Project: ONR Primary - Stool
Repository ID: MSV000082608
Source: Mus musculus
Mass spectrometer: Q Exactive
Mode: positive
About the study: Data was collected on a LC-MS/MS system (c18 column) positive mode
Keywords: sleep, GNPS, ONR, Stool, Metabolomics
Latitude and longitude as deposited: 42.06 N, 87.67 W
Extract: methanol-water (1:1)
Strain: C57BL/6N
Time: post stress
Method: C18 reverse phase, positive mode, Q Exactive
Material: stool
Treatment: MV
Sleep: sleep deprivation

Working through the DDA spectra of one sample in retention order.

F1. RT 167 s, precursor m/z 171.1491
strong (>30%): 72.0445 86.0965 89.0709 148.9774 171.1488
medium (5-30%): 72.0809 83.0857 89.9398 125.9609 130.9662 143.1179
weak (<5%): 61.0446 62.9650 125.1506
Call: Ion C9H19N2O+, likely [M+H]+ of C9H18N2O; structure open. Estimated probability 0.96.

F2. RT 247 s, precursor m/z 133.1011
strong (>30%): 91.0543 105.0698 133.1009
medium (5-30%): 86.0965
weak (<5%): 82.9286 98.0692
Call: Fragment formulas: 105.0698 C8H9+, 91.0543 C7H7+. Ion formula C10H13+; adduct and structure open. Estimated probability 0.99.

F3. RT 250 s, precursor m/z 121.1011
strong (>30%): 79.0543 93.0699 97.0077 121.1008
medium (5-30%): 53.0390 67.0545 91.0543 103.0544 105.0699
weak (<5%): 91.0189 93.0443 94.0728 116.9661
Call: Fragment formulas: 93.0699 C7H9+, 79.0543 C6H7+. Ion formula C9H13+; adduct and structure open. Estimated probability 1.00.

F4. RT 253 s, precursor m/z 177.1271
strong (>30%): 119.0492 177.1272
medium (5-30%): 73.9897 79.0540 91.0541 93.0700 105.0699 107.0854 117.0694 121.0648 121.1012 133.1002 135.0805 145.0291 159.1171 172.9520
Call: Main product ions: 159.1171 C12H15+, 121.0648 C8H9O+, 119.0492 C8H7O+, 93.0700 C7H9+, 91.0541 C7H7+, 79.0540 C6H7+. Ion formula C12H17O+; adduct and structure open. Estimated probability 1.00.

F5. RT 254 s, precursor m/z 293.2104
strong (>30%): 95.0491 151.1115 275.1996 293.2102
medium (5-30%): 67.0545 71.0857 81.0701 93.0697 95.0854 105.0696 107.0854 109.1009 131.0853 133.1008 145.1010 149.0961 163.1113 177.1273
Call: Assigned ions: 275.1996 C18H27O2+, 151.1115 C10H15O+. Ion formula C18H29O3+; adduct and structure open. Estimated probability 1.00.

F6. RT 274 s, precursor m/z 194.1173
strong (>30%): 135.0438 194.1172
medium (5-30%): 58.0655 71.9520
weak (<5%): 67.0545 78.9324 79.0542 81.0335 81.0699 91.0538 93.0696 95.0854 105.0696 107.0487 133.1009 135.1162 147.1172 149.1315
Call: Peaks explained: 135.0438 C8H7O2+, 107.0487 C7H7O+, 95.0854 C7H11+, 58.0655 C3H8N+. Ion formula C11H16NO2+; adduct and structure open. Estimated probability 1.00.
Chance of each structure for C11H16NO2 [M]+: (4-carboxyphenyl)methyl-trimethylazanium, C[N+](C)(C)Cc1ccc(C(=O)O)cc1: 0.30; not listed: 0.70

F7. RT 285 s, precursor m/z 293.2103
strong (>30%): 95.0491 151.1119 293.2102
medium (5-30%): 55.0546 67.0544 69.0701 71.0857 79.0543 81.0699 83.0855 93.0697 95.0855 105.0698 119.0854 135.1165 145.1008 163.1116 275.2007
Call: Peaks explained: 151.1119 C10H15O+, 95.0491 C6H7O+, 81.0699 C6H9+. Ion formula C18H29O3+; adduct and structure open. Estimated probability 1.00.

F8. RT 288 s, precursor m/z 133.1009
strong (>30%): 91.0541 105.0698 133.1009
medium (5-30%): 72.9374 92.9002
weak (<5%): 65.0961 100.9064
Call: Main product ions: 105.0698 C8H9+, 91.0541 C7H7+. Ion formula C10H13+; adduct and structure open. Estimated probability 1.00.

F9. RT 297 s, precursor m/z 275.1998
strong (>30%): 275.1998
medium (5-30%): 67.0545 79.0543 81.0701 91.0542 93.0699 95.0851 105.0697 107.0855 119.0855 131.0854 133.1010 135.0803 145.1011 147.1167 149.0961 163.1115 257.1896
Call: Fragment formulas: 147.1167 C11H15+, 133.1010 C10H13+, 119.0855 C9H11+, 105.0697 C8H9+. Ion formula C18H27O2+; adduct and structure open. Estimated probability 1.00.

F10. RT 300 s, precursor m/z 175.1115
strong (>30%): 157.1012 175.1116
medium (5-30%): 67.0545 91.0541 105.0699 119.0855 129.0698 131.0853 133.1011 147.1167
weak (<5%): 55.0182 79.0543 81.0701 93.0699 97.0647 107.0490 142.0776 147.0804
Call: Peaks explained: 157.1012 C12H13+, 147.1167 C11H15+. Ion formula C12H15O+; adduct and structure open. May be an in-source fragment. Estimated probability 1.00.

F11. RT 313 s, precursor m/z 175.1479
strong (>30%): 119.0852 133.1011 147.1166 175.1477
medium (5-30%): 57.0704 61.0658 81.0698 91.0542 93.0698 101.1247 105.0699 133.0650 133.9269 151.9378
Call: Fragments: 147.1166 C11H15+, 133.1011 C10H13+, 119.0852 C9H11+, 105.0699 C8H9+, 91.0542 C7H7+, 81.0698 C6H9+. Ion formula C13H19+; adduct and structure open. Estimated probability 1.00.

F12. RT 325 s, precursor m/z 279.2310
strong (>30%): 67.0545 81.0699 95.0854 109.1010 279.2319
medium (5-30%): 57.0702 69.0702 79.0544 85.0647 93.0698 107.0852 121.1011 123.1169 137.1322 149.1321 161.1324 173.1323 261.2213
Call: Assigned ions: 95.0854 C7H11+, 81.0699 C6H9+. Ion formula C18H31O2+; adduct and structure open. Estimated probability 1.00.
